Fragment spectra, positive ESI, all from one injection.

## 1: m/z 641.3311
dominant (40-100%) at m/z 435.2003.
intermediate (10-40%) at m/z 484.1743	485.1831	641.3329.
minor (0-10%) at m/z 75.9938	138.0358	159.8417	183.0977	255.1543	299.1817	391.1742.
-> Unassigned. Retention 1153 s.

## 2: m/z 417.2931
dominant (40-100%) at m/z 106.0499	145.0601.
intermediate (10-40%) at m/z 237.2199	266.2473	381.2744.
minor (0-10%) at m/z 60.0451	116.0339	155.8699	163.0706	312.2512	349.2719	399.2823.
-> C21H41N2O6+; most likely C21H40N2O6 as [M+H]+. No structure assigned. Likely class: Carboxylic acids and derivatives. (p = 0.95). Retention 1153 s.
Peak formulas, by exact mass: 381.2744 = C21H37N2O4+ loss of 2 H2O | 266.2473 = C17H32NO+ | 237.2199 = C16H29O+ | 163.0706 = C5H11N2O4+ | 145.0601 = C5H9N2O3+ | 116.0339 = C4H6NO3+ | 106.0499 = C3H8NO3+ | 60.0451 = C2H6NO+
Candidates for C21H40N2O6 [M+H]+, with the chance of each: CCCCCCCCCCCCCC(O)CC(=O)NCC(=O)NC(CO)C(=O)O (in silico) 0.15 | CC(C)CCCCCCCCCCC(O)CC(=O)NCC(=O)NC(CO)C(=O)O (in silico) 0.06 | none of these 0.79

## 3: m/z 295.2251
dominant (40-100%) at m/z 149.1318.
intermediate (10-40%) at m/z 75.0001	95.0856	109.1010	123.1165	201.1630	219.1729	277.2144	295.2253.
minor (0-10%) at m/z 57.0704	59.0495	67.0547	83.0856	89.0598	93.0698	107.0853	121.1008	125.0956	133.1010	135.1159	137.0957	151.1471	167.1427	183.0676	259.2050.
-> Ion formula C18H31O3+; adduct and structure open. (p = 1.00). Retention 1157 s.
Peak formulas, by exact mass: 295.2253 = C18H31O3+ precursor | 259.2050 = C18H27O+ loss of 2 H2O | 219.1729 = C15H23O+ loss of C3H8O2 | 201.1630 = C15H21+ loss of C3H10O3 | 149.1318 = C11H17+ | 137.0957 = C9H13O+ | 135.1159 = C10H15+ | 123.1165 = C9H15+ | 121.1008 = C9H13+ | 109.1010 = C8H13+ | 107.0853 = C8H11+ | 95.0856 = C7H11+ | 83.0856 = C6H11+ | 67.0547 = C5H7+

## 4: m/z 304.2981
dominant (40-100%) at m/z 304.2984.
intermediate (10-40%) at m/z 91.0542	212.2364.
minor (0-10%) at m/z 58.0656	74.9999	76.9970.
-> Ion formula C21H38N+; adduct and structure open. Likely class: Benzene and substituted derivatives. (p = 1.00). Retention 1157 s.
Peak formulas, by exact mass: 304.2984 = C21H38N+ precursor | 212.2364 = C14H30N+ loss of C7H8 | 91.0542 = C7H7+ | 58.0656 = C3H8N+

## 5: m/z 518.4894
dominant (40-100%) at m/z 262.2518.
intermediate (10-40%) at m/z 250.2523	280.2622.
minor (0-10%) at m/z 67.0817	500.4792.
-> C34H64NO2+; most likely C34H65NO3 as [M+H-H2O]+. No structure assigned. (p = 0.97). Retention 1160 s.
Peak formulas, by exact mass: 280.2622 = C18H34NO+ | 262.2518 = C18H32N+ | 250.2523 = C17H32N+

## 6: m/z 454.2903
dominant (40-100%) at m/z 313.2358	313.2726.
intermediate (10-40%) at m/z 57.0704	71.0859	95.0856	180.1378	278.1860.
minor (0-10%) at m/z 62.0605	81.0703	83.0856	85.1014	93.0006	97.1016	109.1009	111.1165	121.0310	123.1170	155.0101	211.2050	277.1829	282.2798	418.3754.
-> lysophosphatidylethanolamine; LPE 16:0; C21H44NO7P; [M+H]+. Retention 1162 s.
Peak formulas, by exact mass: 313.2726 = C19H37O3+ | 313.2358 = C18H33O4+ | 211.2050 = C14H27O+ | 180.1378 = C11H18NO+ | 155.0101 = C3H8O5P+ | 95.0856 = C7H11+ | 83.0856 = C6H11+ | 81.0703 = C6H9+ | 71.0859 = C5H11+ | 62.0605 = C2H8NO+ | 57.0704 = C4H9+

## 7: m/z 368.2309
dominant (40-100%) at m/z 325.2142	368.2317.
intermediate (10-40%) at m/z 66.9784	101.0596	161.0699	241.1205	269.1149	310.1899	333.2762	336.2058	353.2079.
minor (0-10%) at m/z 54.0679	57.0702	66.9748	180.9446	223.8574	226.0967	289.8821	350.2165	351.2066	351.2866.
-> C22H30N3O2+; most likely C22H29N3O2 as [M+H]+. No structure assigned. (p = 0.91). Retention 1174 s.
Peak formulas, by exact mass: 368.2317 = C22H30N3O2+ precursor | 353.2079 = C21H27N3O2+• | 351.2066 = C22H27N2O2+ loss of NH3 | 336.2058 = C21H26N3O+ loss of CH4O | 325.2142 = C20H27N3O+• | 310.1899 = C19H24N3O+ loss of C3H6O | 269.1149 = C15H15N3O2+• | 241.1205 = C14H15N3O+• | 226.0967 = C13H12N3O+ | 161.0699 = C9H9N2O+ | 101.0596 = C5H9O2+ | 57.0702 = C4H9+
Candidates for C22H29N3O2 [M+H]+, with the chance of each: CCCCCCCc1c(C)[nH]c(C=C2N=C(c3ccc[nH]3)C=C2O)c1OC (in silico) 0.14 | CCCCCCCc1c(C)[nH]c(C=C2N=C(c3ccc[nH]3)C=C2OC)c1O (in silico) 0.03 | none of these 0.83

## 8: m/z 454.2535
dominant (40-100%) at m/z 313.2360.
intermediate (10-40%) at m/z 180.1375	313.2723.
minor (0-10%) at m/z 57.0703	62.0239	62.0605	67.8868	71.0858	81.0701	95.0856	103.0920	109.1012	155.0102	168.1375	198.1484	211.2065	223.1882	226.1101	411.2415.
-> C20H41NO8P+; most likely C20H40NO8P as [M+H]+. No structure assigned. Likely class: Glycerophospholipids. (p = 0.95). Retention 1186 s.
Peak formulas, by exact mass: 313.2723 = C19H37O3+ | 313.2360 = C18H33O4+ | 180.1375 = C11H18NO+ | 168.1375 = C10H18NO+ | 81.0701 = C6H9+ | 57.0703 = C4H9+
Candidates for C20H40NO8P [M+H]+, with the chance of each: CCCCCCCCCCCCCC(=O)OCC(COP(=O)(O)OCCN)OC=O (in silico) 0.14 | none of these 0.86

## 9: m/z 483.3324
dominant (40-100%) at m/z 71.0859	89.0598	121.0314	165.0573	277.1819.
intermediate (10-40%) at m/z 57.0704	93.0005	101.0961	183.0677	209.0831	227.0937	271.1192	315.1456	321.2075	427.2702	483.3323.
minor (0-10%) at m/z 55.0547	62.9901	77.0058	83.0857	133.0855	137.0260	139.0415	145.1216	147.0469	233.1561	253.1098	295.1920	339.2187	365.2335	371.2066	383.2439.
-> Ion formula C24H51O7S+; adduct and structure open. This ion alone may not settle the call. (p = 0.92). Retention 1187 s.
Peak formulas, by exact mass: 483.3323 = C24H51O7S+ precursor | 427.2702 = C20H43O7S+ loss of C4H8 | 339.2187 = C16H35O5S+ | 315.1456 = C12H27O7S+ | 277.1819 = C14H29O3S+ | 253.1098 = C10H21O5S+ | 233.1561 = C12H25O2S+ | 227.0937 = C8H19O5S+ | 209.0831 = C8H17O4S+ | 183.0677 = C6H15O4S+ | 165.0573 = C6H13O3S+ | 145.1216 = C8H17O2+ | 139.0415 = C4H11O3S+ | 121.0314 = C4H9O2S+ | 101.0961 = C6H13O+ | 93.0005 = C2H5O2S+ | 83.0857 = C6H11+ | 77.0058 = C2H5OS+ | 71.0859 = C5H11+ | 57.0704 = C4H9+ | 55.0547 = C4H7+

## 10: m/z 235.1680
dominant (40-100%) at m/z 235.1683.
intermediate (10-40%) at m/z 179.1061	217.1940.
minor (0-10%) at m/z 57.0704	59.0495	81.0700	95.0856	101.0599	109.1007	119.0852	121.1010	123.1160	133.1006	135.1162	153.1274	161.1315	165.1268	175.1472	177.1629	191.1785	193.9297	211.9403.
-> C15H23O2+; most likely C15H22O2 as [M+H]+. No structure assigned. (p = 0.95). Retention 1205 s.
Peak formulas, by exact mass: 235.1683 = C15H23O2+ precursor | 191.1785 = C14H23+ loss of CO2 | 179.1061 = C11H15O2+ loss of C4H8 | 177.1629 = C13H21+ loss of C2H2O2 | 175.1472 = C13H19+ loss of C2H4O2 | 165.1268 = C11H17O+ loss of C4H6O | 161.1315 = C12H17+ loss of C3H6O2 | 153.1274 = C10H17O+ loss of C5H6O | 135.1162 = C10H15+ | 133.1006 = C10H13+ | 123.1160 = C9H15+ | 121.1010 = C9H13+ | 119.0852 = C9H11+ | 109.1007 = C8H13+ | 101.0599 = C5H9O2+ | 95.0856 = C7H11+ | 81.0700 = C6H9+ | 59.0495 = C3H7O+ | 57.0704 = C4H9+

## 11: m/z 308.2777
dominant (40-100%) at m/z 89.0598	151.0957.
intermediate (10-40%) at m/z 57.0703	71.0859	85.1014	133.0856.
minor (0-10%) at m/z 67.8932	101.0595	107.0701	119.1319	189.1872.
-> C16H38NO4+; most likely C16H34O4 as [M+NH4]+. No structure assigned. Likely class: Organooxygen compounds. (p = 0.96). Retention 1205 s.
Peak formulas, by exact mass: 151.0957 = C6H15O4+ | 85.1014 = C6H13+ | 71.0859 = C5H11+ | 57.0703 = C4H9+
Candidates for C16H34O4 [M+NH4]+, with the chance of each: 2-[2-(2-decoxyethoxy)ethoxy]ethanol, CCCCCCCCCCOCCOCCOCCO 0.49 | 2-[2-[2-(8-methylnonoxy)ethoxy]ethoxy]ethanol, CC(C)CCCCCCCOCCOCCOCCO 0.14 | 2-[2-[2-(3-methylnonoxy)ethoxy]ethoxy]ethanol, CCCCCCC(C)CCOCCOCCOCCO 0.06 | 2-[2-[2-(7-methylnonoxy)ethoxy]ethoxy]ethanol, CCC(C)CCCCCCOCCOCCOCCO 0.04 | none of these 0.27

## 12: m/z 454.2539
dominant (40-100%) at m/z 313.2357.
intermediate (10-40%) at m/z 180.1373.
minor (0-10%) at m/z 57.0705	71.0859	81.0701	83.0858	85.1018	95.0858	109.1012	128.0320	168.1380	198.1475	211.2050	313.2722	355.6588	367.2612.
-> C20H41NO8P+; most likely C20H40NO8P as [M+H]+. No structure assigned. Likely class: Glycerophospholipids. (p = 0.98). Retention 1207 s.
Peak formulas, by exact mass: 313.2357 = C18H33O4+ | 211.2050 = C14H27O+ | 180.1373 = C11H18NO+ | 95.0858 = C7H11+ | 71.0859 = C5H11+
Candidates for C20H40NO8P [M+H]+, with the chance of each: CCCCCCCCCCCCCC(=O)OCC(COP(=O)(O)OCCN)OC=O (in silico) 0.14 | none of these 0.86

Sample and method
Sample origin: Polaribacter porphyrae
Instrument: Q Exactive Plus
Preparation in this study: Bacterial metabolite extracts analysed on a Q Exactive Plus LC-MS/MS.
Setting: Wadden Sea isolate
Material: bacterial metabolite extract
Data set: microbeMASST submission MPI Bremen
